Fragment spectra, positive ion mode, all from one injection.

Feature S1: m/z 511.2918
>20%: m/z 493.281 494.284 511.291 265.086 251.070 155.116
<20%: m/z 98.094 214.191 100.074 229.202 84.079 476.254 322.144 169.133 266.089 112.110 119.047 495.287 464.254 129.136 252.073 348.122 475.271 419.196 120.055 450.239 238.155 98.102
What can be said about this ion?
Fragments: 493.281 C28H37N4O4+, 265.086 C17H13O3+. Ion C28H39N4O5+, likely [M+H]+ of C28H38N4O5; structure open. Eluted at 0.5 min.

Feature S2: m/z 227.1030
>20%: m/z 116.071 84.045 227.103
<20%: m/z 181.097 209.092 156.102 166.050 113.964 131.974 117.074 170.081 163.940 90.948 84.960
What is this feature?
Neutral losses: H2O (water) to 209.092, CH2O2 (formic acid (or H2O + CO)) to 181.097. Formula C10H14N2O4, ion [M+H]+. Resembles PyroGlu-Pro (O=C1CCC(C(=O)N2CCCC2C(=O)O)N1) but not peak for peak; possibly an isomer. Class: Organic acids and derivatives > Carboxylic acids and derivatives. Eluted at 0.6 min.

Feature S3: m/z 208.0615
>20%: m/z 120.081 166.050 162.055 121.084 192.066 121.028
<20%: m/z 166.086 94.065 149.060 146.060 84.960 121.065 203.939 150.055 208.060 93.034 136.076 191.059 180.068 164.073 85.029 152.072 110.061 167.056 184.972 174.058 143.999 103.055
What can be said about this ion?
Ion C10H10NO4+, likely [M+H]+ of C10H9NO4; structure open. Eluted at 0.5 min.

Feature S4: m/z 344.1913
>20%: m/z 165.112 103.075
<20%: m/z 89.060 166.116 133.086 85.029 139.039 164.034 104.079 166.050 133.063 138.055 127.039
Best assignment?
Peaks explained: 165.112 C7H17O4+, 103.075 C5H11O2+. Ion C13H30NO9+, likely [M+NH4]+ of C13H26O9; structure open. Class: Organooxygen compounds. Eluted at 0.6 min.
Ranked candidates for C13H26O9 [M+NH4]+: COCCOCCOCCOC1OC(CO)C(O)C(O)C1O (in silico): 0.20; other: 0.80

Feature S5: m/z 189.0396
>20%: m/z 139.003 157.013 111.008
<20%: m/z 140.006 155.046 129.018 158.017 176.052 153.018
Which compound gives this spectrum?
Fragment formulas: 157.013 C6H5O5+, 129.018 C5H5O4+, 111.008 C5H3O3+. Ion C7H9O6+, likely [M+H]+ of C7H8O6; structure open. Class: Carboxylic acids and derivatives. Eluted at 0.7 min.
Ranked candidates for C7H8O6 [M+H]+: 2-(methoxycarbonylmethyl)but-2-enedioic acid, COC(=O)CC(=CC(=O)O)C(=O)O: 0.21; 3-(methoxycarbonyl)pent-2-enedioic acid, COC(=O)C(=CC(=O)O)CC(=O)O: 0.10; other: 0.69

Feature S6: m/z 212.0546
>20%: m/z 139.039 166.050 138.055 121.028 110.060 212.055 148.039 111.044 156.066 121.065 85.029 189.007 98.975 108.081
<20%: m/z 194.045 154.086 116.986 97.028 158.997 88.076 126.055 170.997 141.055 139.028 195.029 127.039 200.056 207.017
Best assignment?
Ion C9H10NO5+, likely [M+H]+ of C9H9NO5; structure open. Eluted at 0.5 min.
Ranked candidates for C9H9NO5 [M+H]+: DIMBOA, COc1ccc2c(c1)OC(O)C(=O)N2O: 0.10; NC(CC1=CC(=O)C(O)=CC1=O)C(=O)O: 0.06; other: 0.84

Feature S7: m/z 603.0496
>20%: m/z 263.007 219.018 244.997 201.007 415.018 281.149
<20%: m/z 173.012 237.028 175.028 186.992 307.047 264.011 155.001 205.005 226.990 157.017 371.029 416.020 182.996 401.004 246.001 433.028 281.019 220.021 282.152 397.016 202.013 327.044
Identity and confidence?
Unknown. Eluted at 0.7 min.

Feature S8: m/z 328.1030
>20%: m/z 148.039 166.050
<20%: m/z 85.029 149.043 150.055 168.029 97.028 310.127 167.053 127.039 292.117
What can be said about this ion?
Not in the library, but it fragments like 3-[4-[(2S,3R,4S,5S,6R)-3,4,5-trihydroxy-6-(hydroxymethyl)oxan-2-yl]oxyphenyl]prop-2-enoic acid (O=C(O)C=Cc1ccc(OC2OC(CO)C(O)C(O)C2O)cc1) offset by +0.9952 = +N -CH. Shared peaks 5, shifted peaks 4. So [M+H]+ of C14H17NO8. The scaffold is a hypothesis. Eluted at 0.5 min.

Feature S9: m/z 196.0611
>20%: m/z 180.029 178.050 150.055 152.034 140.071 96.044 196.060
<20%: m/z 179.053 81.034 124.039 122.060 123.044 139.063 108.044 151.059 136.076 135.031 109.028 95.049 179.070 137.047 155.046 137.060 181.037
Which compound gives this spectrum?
Main product ions: 180.029 C8H6NO4+, 178.050 C9H8NO3+, 150.055 C8H8NO2+. Ion C9H10NO4+, likely [M+H]+ of C9H9NO4; structure open. Eluted at 0.7 min.
Ranked candidates for C9H9NO4 [M+H]+: 2-Hydroxy-7-methoxy-2H-1,4-benzoxazin-3(4H)-one, COc1ccc2c(c1)OC(O)C(=O)N2: 0.25; other: 0.75

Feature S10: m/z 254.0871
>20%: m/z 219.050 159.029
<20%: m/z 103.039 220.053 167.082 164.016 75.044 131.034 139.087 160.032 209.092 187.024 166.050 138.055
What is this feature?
Ion C8H16NO8+, likely [M+NH4]+ of C8H12O8; structure open. Eluted at 0.6 min.
Ranked candidates for C8H12O8 [M+NH4]+: COC(=O)C(O)C(O)(C(=O)OC)C(=O)OC (in silico): 0.13; COC(=O)C(O)C(O)(CC(=O)O)C(=O)OC: 0.09; other: 0.78

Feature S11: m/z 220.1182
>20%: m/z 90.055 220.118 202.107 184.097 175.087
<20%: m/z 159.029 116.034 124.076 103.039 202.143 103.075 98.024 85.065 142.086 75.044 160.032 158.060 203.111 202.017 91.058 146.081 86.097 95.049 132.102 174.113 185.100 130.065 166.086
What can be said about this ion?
Losses: H2O (water) to 202.107, H4O2 (two waters) to 184.097. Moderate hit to pantothenic acid, OC(C(=O)NCCC(=O)O)C(C)(C)CO; C9H17NO5 as [M+H]+. The formula is firmer than the structure. (Organooxygen compounds). Eluted at 0.6 min.

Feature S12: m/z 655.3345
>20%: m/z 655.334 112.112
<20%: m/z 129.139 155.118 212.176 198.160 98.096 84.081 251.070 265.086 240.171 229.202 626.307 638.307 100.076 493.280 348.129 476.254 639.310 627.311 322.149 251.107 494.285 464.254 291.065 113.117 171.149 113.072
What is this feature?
Ion C34H47N4O9+, likely [M+H]+ of C34H46N4O9; structure open. Eluted at 0.5 min.

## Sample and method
Source: Zea mays with Bacillus subtilis
Acquired on: Q-Exactive
Preparation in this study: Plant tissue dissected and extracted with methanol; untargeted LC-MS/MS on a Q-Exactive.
Treatment: Bacillus subtilis inoculation
Material: corn plant tissue
Extract: methanol
Data set: Corn-Bacillus Interaction V
Repository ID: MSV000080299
